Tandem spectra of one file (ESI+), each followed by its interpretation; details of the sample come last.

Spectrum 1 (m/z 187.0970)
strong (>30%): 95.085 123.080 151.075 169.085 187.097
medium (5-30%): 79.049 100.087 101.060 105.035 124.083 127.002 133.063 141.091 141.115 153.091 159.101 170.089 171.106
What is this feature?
The ion is C9H15O4+. Retention 2.4 min.
Peaks: 95.085: C7H11+ loss of C2H4O4 | 101.060: C5H9O2+ loss of C4H6O2 | 123.080: C8H11O+ loss of CH2O2 + H2O | 141.091: C8H13O2+ loss of CH2O2 | 151.075: C9H11O2+ loss of 2 H2O | 159.101: C8H15O3+ loss of CO | 169.085: C9H13O3+ loss of H2O | 187.097: C9H15O4+ precursor

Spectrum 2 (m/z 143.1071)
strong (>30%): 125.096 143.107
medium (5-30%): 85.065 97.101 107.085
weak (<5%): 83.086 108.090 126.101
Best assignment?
Ion C8H15O2+, likely [M+H]+ of C8H14O2; structure open. Retention 1.4 min.
Possible structures for C8H14O2 [M+H]+ (probability): CCCC1CCCC(=O)O1, p=0.21 | 2-hydroxy-2,5,5-trimethylcyclopentan-1-one, CC1(C)CCC(C)(O)C1=O, p=0.04 | gamma-Octanolactone, CCCCC1CCC(=O)O1, p=0.03 | 3,6-Octanedione, CCC(=O)CCC(=O)CC, p=0.03 | not listed, p=0.69
Peaks: 83.086: C6H11+ loss of C2H4O2 | 85.065: C5H9O+ loss of C3H6O | 97.101: C7H13+ loss of CH2O2 | 107.085: C8H11+ loss of 2 H2O | 125.096: C8H13O+ loss of H2O | 143.107: C8H15O2+ precursor

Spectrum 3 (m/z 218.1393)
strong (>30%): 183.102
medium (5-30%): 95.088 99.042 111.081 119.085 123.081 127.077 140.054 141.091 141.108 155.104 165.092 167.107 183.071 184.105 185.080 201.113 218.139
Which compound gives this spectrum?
The ion is C10H20NO4+. Retention 1.9 min.
Peaks: 111.081: C7H11O+ | 119.085: C9H11+ loss of CH9NO4 | 123.081: C8H11O+ loss of C2H9NO3 | 141.091: C8H13O2+ loss of C2H7NO2 | 165.092: C10H13O2+ loss of 2 H2O + NH3 | 183.102: C10H15O3+ loss of H2O + NH3 | 201.113: C10H17O4+ loss of NH3 | 218.139: C10H20NO4+ precursor

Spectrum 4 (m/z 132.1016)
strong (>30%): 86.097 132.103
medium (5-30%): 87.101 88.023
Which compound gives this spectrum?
Ion C6H14NO2+, likely [M+H]+ of C6H13NO2; structure open. Class: Carboxylic acids and derivatives. Retention 3.9 min.
Possible structures for C6H13NO2 [M+H]+ (probability): Leucine, CC(C)CC(N)C(=O)O, p=0.34 | not listed, p=0.66
Peaks: 86.097: C5H12N+ loss of CH2O2 | 132.103: C6H14NO2+ precursor

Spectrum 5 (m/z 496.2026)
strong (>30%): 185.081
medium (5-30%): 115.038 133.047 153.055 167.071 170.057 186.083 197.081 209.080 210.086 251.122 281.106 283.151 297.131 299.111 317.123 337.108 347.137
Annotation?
Ion C20H34NO13+, likely [M+NH4]+ of C20H30O13; structure open. Retention 2.1 min.
Possible structures for C20H30O13 [M+NH4]+ (probability): COc1cc(OC2OC(COC3OCC(O)C(O)C3O)C(O)C(O)C2O)cc(OC)c1OC, p=0.14 | COc1cc(OC2OC(COC3OC(CO)C(O)C3O)C(O)C(O)C2O)cc(OC)c1OC, p=0.10 | Kelampayoside A, COc1cc(OC2OC(COC3OCC(O)(CO)C3O)C(O)C(O)C2O)cc(OC)c1OC, p=0.04 | not listed, p=0.72
Peaks: 115.038: C5H7O3+ | 153.055: C8H9O3+ | 167.071: C9H11O3+ | 185.081: C9H13O4+ | 197.081: C10H13O4+ | 209.080: C11H13O4+ | 299.111: C14H19O7+ | 317.123: C14H21O8+

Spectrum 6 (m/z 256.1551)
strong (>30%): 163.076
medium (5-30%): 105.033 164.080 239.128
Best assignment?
The ion is C13H22NO4+. Class: Benzene and substituted derivatives. Retention 4.0 min.
Peaks: 105.033: C7H5O+ | 163.076: C10H11O2+ loss of C3H11NO2 | 239.128: C13H19O4+ loss of NH3

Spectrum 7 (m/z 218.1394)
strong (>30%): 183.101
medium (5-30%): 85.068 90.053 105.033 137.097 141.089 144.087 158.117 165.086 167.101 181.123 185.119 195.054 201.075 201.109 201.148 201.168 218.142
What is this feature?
The ion is C10H20NO4+. Retention 1.6 min.
Peaks: 105.033: C7H5O+ | 137.097: C9H13O+ loss of CH7NO3 | 158.117: C8H16NO2+ loss of C2H4O2 | 183.101: C10H15O3+ loss of H2O + NH3

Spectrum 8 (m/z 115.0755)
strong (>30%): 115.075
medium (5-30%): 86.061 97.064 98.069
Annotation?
Ion C6H11O2+, likely [M+H]+ of C6H10O2; structure open. Retention 1.0 min.
Possible structures for C6H10O2 [M+H]+ (probability): Gamma-Caprolactone, CCC1CCC(=O)O1, p=0.34 | not listed, p=0.66
Peaks: 97.064: C6H9O+ loss of H2O | 115.075: C6H11O2+ precursor

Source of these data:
Source: Homo sapiens
Instrument: maXis
Study design: Skin and surface swab metabolomics of surfers sampled, covering body sites and the surfboard. The design compares body site and surfboard across volunteers.
Preparation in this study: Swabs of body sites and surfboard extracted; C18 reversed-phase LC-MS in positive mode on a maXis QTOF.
Method: C18 reversed phase, positive mode, maXis
Material: skin swab: Mouth
Project: Surferbiome Ireland
